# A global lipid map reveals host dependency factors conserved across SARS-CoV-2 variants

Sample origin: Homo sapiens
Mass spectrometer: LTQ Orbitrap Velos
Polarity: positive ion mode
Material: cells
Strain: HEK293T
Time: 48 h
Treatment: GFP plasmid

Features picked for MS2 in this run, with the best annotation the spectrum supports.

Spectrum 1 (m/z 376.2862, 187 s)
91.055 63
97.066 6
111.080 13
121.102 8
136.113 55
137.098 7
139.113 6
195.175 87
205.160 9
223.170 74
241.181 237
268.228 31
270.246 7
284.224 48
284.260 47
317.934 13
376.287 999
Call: Ion formula C23H38NO3+; adduct and structure open.
Peaks: 91.055 C7H7+; 111.080 C7H11O+; 136.113 C9H14N+; 195.175 C13H23O+; 223.170 C14H23O2+; 241.181 C14H25O3+; 268.228 C16H30NO2+; 284.224 C16H30NO3+ (C7H8 lost); 284.260 C17H34NO2+ (C6H4O lost); 376.287 precursor

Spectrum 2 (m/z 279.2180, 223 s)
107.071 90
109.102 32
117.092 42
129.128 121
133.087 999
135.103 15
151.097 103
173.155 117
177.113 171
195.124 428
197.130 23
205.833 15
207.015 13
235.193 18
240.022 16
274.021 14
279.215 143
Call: Ion C14H31O5+, likely [M+H]+ of C14H30O5; structure open. Class: Organooxygen compounds.
Peaks: 107.071 C4H11O3+; 117.092 C6H13O2+; 129.128 C8H17O+; 133.087 C6H13O3+; 151.097 C6H15O4+; 173.155 C10H21O2+; 177.113 C8H17O4+; 195.124 C8H19O5+ (C6H12 lost); 279.215 precursor
Ranked candidates for C14H30O5 [M+H]+: 2-[2-[2-(2-hexoxyethoxy)ethoxy]ethoxy]ethanol, CCCCCCOCCOCCOCCOCCO (in silico), p=0.13; 2-[2-[2-[2-(3-methylpentoxy)ethoxy]ethoxy]ethoxy]ethanol, CCC(C)CCOCCOCCOCCOCCO, p=0.06; 2-[2-[2-[2-(4-methylpentoxy)ethoxy]ethoxy]ethoxy]ethanol, CC(C)CCCOCCOCCOCCOCCO, p=0.03; something else, p=0.78

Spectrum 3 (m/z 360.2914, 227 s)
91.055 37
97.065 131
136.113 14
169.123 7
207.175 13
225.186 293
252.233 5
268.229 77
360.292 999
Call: Ion formula C23H38NO2+; adduct and structure open. Class: Benzene and substituted derivatives.
Peaks: 91.055 C7H7+; 97.065 C6H9O+; 136.113 C9H14N+; 207.175 C14H23O+; 225.186 C14H25O2+; 268.229 C16H30NO2+ (C7H8 lost); 360.292 precursor

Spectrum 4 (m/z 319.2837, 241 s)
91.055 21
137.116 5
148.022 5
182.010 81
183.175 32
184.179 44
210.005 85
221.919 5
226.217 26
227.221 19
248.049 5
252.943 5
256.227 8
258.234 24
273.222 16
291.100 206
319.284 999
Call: Not annotated.

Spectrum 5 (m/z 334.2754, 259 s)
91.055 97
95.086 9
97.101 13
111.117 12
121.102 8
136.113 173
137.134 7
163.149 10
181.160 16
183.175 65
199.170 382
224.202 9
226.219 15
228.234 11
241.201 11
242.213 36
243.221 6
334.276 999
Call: Ion formula C21H36NO2+; adduct and structure open. Class: Benzene and substituted derivatives.
Peaks: 91.055 C7H7+; 136.113 C9H14N+; 181.160 C12H21O+; 183.175 C12H23O+; 199.170 C12H23O2+; 242.213 C14H28NO2+ (C7H8 lost); 334.276 precursor

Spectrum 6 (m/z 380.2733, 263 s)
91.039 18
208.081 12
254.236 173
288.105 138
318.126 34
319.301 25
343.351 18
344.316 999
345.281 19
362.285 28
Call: Not annotated.

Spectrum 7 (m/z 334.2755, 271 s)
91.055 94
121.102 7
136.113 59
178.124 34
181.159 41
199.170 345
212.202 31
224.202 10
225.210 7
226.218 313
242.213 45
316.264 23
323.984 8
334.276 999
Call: Ion formula C21H36NO2+; adduct and structure open. Class: Benzene and substituted derivatives.
Peaks: 91.055 C7H7+; 136.113 C9H14N+; 178.124 C11H16NO+; 181.159 C12H21O+; 199.170 C12H23O2+; 212.202 C13H26NO+; 226.218 C14H28NO+; 242.213 C14H28NO2+ (C7H8 lost); 316.264 C21H34NO+ (H2O lost); 334.276 precursor

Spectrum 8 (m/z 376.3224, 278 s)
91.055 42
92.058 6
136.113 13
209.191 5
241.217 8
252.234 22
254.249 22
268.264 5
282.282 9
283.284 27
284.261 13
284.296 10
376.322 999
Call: Ion formula C24H42NO2+; adduct and structure open.
Peaks: 91.055 C7H7+; 136.113 C9H14N+; 209.191 C14H25O+; 241.217 C15H29O2+; 252.234 C16H30NO+; 254.249 C16H32NO+; 268.264 C17H34NO+; 284.296 C18H38NO+ (C6H4O lost); 376.322 precursor

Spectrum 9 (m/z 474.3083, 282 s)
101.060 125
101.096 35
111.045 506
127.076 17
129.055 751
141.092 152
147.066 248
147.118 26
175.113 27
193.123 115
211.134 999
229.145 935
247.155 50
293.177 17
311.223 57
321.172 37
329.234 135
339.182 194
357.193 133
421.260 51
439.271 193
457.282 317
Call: Ion formula C24H44NO8+; adduct and structure open.
Peaks: 101.060 C5H9O2+; 111.045 C6H7O2+; 129.055 C6H9O3+; 141.092 C8H13O2+; 147.066 C6H11O4+; 193.123 C12H17O2+; 211.134 C12H19O3+; 229.145 C12H21O4+; 247.155 C12H23O5+; 311.223 C18H31O4+; 329.234 C18H33O5+; 357.193 C18H29O7+; 421.260 C24H37O6+ (2 H2O + NH3 lost); 439.271 C24H39O7+ (H2O + NH3 lost); 457.282 C24H41O8+ (NH3 lost)

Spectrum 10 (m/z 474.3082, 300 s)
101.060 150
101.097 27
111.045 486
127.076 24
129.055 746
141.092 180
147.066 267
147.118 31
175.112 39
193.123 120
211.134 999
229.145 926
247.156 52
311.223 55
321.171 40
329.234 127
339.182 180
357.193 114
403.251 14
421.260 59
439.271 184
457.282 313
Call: Ion formula C24H44NO8+; adduct and structure open.
Peaks: 101.060 C5H9O2+; 111.045 C6H7O2+; 129.055 C6H9O3+; 141.092 C8H13O2+; 147.066 C6H11O4+; 193.123 C12H17O2+; 211.134 C12H19O3+; 229.145 C12H21O4+; 247.156 C12H23O5+; 311.223 C18H31O4+; 329.234 C18H33O5+; 357.193 C18H29O7+; 421.260 C24H37O6+ (2 H2O + NH3 lost); 439.271 C24H39O7+ (H2O + NH3 lost); 457.282 C24H41O8+ (NH3 lost)

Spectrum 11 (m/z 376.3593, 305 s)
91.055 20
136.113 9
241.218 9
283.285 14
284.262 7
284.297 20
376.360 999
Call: Ion formula C25H46NO+; adduct and structure open.
Peaks: 91.055 C7H7+; 136.113 C9H14N+; 284.297 C18H38NO+ (C7H8 lost); 376.360 precursor
Ranked candidates: N-benzyl-N-methylheptadecan-1-amine oxide, CCCCCCCCCCCCCCCCC[N+](C)([O-])Cc1ccccc1 as [M+H]+, p=0.12; benzyl-(2-hydroxyhexadecyl)-dimethylazanium, CCCCCCCCCCCCCCC(O)C[N+](C)(C)Cc1ccccc1 as [M]+, p=0.04; something else, p=0.84

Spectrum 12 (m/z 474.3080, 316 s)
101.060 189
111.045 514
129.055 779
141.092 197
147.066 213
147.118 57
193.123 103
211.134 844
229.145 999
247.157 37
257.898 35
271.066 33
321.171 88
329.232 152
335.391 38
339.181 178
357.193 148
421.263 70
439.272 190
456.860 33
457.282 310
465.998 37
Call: Ion formula C24H44NO8+; adduct and structure open.
Peaks: 101.060 C5H9O2+; 111.045 C6H7O2+; 129.055 C6H9O3+; 141.092 C8H13O2+; 147.066 C6H11O4+; 147.118 C11H15+; 193.123 C12H17O2+; 211.134 C12H19O3+; 229.145 C12H21O4+; 357.193 C18H29O7+; 439.272 C24H39O7+ (H2O + NH3 lost); 457.282 C24H41O8+ (NH3 lost)

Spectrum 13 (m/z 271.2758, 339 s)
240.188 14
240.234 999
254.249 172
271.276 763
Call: Ion C16H35N2O+, likely [M+H]+ of C16H34N2O; structure open.
Peaks: 240.234 C15H30NO+ (CH5N lost); 254.249 C16H32NO+ (NH3 lost); 271.276 precursor
Ranked candidates for C16H34N2O [M+H]+: N-[3-(methylamino)propyl]dodecanamide, CCCCCCCCCCCC(=O)NCCCNC, p=0.08; N-(3-aminopropyl)-N-methyldodecanamide, CCCCCCCCCCCC(=O)N(C)CCCN, p=0.06; something else, p=0.86

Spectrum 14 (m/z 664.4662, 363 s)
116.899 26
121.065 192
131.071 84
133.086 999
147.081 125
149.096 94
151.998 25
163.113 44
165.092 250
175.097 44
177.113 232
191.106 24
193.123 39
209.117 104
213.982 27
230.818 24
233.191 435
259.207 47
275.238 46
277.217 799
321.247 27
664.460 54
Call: Ion C34H66NO11+, likely [M+NH4]+ of C34H62O11; structure open. Class: Benzene and substituted derivatives.
Peaks: 121.065 C8H9O+; 131.071 C6H11O3+; 133.086 C6H13O3+; 147.081 C10H11O+; 149.096 C10H13O+; 163.113 C11H15O+; 165.092 C10H13O2+; 175.097 C8H15O4+; 177.113 C8H17O4+; 209.117 C12H17O3+; 233.191 C16H25O+; 259.207 C18H27O+; 275.238 C19H31O+; 277.217 C18H29O2+; 664.460 precursor
Ranked candidates for C34H62O11 [M+NH4]+: Oxtoxynol-10, CC(C)(C)CC(C)(C)c1ccc(OCCOCCOCCOCCOCCOCCOCCOCCOCCOCCO)cc1, p=0.47; CCCCCCCCc1ccc(OCCOCCOCCOCCOCCOCCOCCOCCOCCOCCO)cc1, p=0.09; CCCCCC(C)(C)c1ccc(OCCOCCOCCOCCOCCOCCOCCOCCOCCOCCO)cc1, p=0.03; something else, p=0.41

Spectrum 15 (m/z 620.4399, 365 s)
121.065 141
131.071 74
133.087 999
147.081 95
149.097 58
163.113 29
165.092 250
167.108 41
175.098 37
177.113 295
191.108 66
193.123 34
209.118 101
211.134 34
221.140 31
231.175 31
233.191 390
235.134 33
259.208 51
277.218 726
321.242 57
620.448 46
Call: Ion C32H62NO10+, likely [M+NH4]+ of C32H58O10; structure open. Class: Benzene and substituted derivatives.
Peaks: 121.065 C8H9O+; 131.071 C6H11O3+; 133.087 C6H13O3+; 147.081 C10H11O+; 149.097 C10H13O+; 165.092 C10H13O2+; 167.108 C10H15O2+; 177.113 C8H17O4+; 191.108 C12H15O2+; 209.118 C12H17O3+; 233.191 C16H25O+; 259.208 C18H27O+; 277.218 C18H29O2+
Ranked candidates for C32H58O10 [M+NH4]+: Igepal CA, CC(C)(C)CC(C)(C)c1ccc(OCCOCCOCCOCCOCCOCCOCCOCCOCCO)cc1, p=0.44; CCCCCCCCc1ccc(OCCOCCOCCOCCOCCOCCOCCOCCOCCO)cc1, p=0.14; something else, p=0.42

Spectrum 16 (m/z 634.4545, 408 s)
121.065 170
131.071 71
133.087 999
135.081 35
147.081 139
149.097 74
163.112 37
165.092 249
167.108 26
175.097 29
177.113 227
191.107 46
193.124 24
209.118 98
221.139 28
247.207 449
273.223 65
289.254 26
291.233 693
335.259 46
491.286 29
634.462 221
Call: [M+NH4]+ of C33H60O10: Nonoxynol-9, CCCCCCCCCc1ccc(OCCOCCOCCOCCOCCOCCOCCOCCOCCO)cc1, or an isomer much like it. Class: Phenol ethers.
Peaks: 121.065 C8H9O+; 131.071 C6H11O3+; 133.087 C6H13O3+; 147.081 C10H11O+; 149.097 C10H13O+; 165.092 C10H13O2+; 177.113 C8H17O4+; 191.107 C12H15O2+; 209.118 C12H17O3+; 247.207 C17H27O+; 273.223 C19H29O+; 291.233 C19H31O2+; 335.259 C21H35O3+; 634.462 precursor
Ranked candidates for C33H60O10 [M+NH4]+: Nonoxynol-9, CCCCCCCCCc1ccc(OCCOCCOCCOCCOCCOCCOCCOCCOCCO)cc1, p=0.38; CCC(C)CC(C)(CC)c1ccc(OCCOCCOCCOCCOCCOCCOCCOCCOCCO)cc1, p=0.06; CCC(C)CCC(CC)c1ccc(OCCOCCOCCOCCOCCOCCOCCOCCOCCO)cc1, p=0.05; CCCCCCC(C)(C)c1ccc(OCCOCCOCCOCCOCCOCCOCCOCCOCCO)cc1, p=0.04; something else, p=0.47

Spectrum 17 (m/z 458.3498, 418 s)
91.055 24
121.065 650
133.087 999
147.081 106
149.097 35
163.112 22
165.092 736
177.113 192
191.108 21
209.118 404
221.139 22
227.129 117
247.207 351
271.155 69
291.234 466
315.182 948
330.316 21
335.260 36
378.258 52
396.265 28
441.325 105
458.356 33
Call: Ion C25H48NO6+, likely [M+NH4]+ of C25H44O6; structure open. Class: Benzene and substituted derivatives.
Peaks: 121.065 C8H9O+; 147.081 C10H11O+; 165.092 C10H13O2+; 209.118 C12H17O3+; 227.129 C12H19O4+; 247.207 C17H27O+; 271.155 C14H23O5+; 315.182 C16H27O6+
Ranked candidates for C25H44O6 [M+NH4]+: CCCCCCC(C)(C)c1ccc(OCCOCCOCCOCCOCCO)cc1, p=0.43; CCCCCCCCCc1ccc(OCCOCCOCCOCCOCCO)cc1, p=0.11; CCCCCC(C)(CC)c1ccc(OCCOCCOCCOCCOCCO)cc1, p=0.04; CCC(C)CCC(CC)c1ccc(OCCOCCOCCOCCOCCO)cc1, p=0.04; something else, p=0.38

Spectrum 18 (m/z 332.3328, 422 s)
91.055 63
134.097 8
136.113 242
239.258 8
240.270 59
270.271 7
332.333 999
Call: Ion formula C23H42N+; adduct and structure open.
Peaks: 91.055 C7H7+; 136.113 C9H14N+; 240.270 C16H34N+ (C7H8 lost); 332.333 precursor

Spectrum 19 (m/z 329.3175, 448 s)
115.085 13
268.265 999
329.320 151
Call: Ion formula C19H41N2O2+; adduct and structure open.
Peaks: 268.265 C17H34NO+ (C2H7NO lost); 329.320 precursor
Ranked candidates for C19H40N2O2 [M+H]+: N,N-dimethyl-3-(tetradecanoylamino)propan-1-amine oxide, CCCCCCCCCCCCCC(=O)NCCC[N+](C)(C)[O-], p=0.37; something else, p=0.63

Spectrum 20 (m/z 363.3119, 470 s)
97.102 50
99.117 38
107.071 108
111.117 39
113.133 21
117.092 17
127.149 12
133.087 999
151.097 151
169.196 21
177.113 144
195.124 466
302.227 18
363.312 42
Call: 3,6,9,12-Tetraoxatetracosan-1-ol, C20H42O5, [M+H]+, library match (level 2). SMILES C(O)COCCOCCOCCOCCCCCCCCCCCC Chain, branch and double-bond positions are not determined.
Peaks: 151.097 C6H15O4+; 169.196 C12H25+; 195.124 C8H19O5+; 363.312 precursor

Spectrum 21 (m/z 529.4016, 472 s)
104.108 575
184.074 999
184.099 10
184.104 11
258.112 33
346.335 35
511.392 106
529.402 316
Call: Precursor ion composition C32H53N2O4+; no structure assigned.
Peaks: 104.108 C5H14NO+; 184.074 C9H12O4+•; 511.392 C32H51N2O3+ (H2O lost); 529.402 precursor

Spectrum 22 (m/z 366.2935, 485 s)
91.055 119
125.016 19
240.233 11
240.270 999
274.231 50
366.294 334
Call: Ion formula C23H41ClN+; adduct and structure open. Class: Benzene and substituted derivatives.
Peaks: 91.055 C7H7+; 240.270 C16H34N+; 274.231 C16H33ClN+ (C7H8 lost); 366.294 precursor
Ranked candidates for C23H41ClN [M]+: CCCCCCCCCCCCCC[N+](C)(CCl)Cc1ccccc1 (in silico), p=0.14; CCCCCCCCCCCCCC[N+](C)(C)C(Cl)c1ccccc1 (in silico), p=0.04; something else, p=0.82

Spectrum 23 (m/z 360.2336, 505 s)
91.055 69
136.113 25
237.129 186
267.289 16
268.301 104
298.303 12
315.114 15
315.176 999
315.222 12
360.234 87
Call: Ion formula probably C25H30NO+.
Peaks: 91.055 C7H7+; 237.129 C17H17O+; 315.176 C23H23O+ (C2H7N lost); 360.234 precursor

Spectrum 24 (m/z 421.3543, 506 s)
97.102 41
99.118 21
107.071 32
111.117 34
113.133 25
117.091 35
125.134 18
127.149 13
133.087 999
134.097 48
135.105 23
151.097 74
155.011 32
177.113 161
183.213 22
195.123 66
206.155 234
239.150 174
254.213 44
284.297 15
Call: Ion C23H49O6+, likely [M+H]+ of C23H48O6; structure open. Class: Organooxygen compounds.
Peaks: 97.102 C7H13+; 151.097 C6H15O4+; 195.123 C8H19O5+; 239.150 C10H23O6+
Ranked candidates for C23H48O6 [M+H]+: 2-[2-[2-[2-(2-tridecoxyethoxy)ethoxy]ethoxy]ethoxy]ethanol, CCCCCCCCCCCCCOCCOCCOCCOCCOCCO, p=0.23; CC(C)CCCCCCCCCCOCCOCCOCCOCCOCCO, p=0.12; something else, p=0.65

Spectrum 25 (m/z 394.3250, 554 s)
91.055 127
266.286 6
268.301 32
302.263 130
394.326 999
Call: Ion C25H45ClN+, likely [M]+ of C25H45ClN; structure open. Class: Benzene and substituted derivatives.
Peaks: 91.055 C7H7+; 266.286 C18H36N+; 268.301 C18H38N+; 302.263 C18H37ClN+ (C7H8 lost); 394.326 precursor
Ranked candidates for C25H45ClN [M]+: benzyl-(16-chlorohexadecyl)-dimethylazanium, C[N+](C)(CCCCCCCCCCCCCCCCCl)Cc1ccccc1, p=0.25; benzyl-(1-chlorohexadecyl)-dimethylazanium, CCCCCCCCCCCCCCCC(Cl)[N+](C)(C)Cc1ccccc1, p=0.04; CCCCCCCCCCCCCCC(Cl)C[N+](C)(C)Cc1ccccc1 (in silico), p=0.04; CCCCCCCCCCCCCCCC[N+](C)(CCl)Cc1ccccc1 (in silico), p=0.04; something else, p=0.63
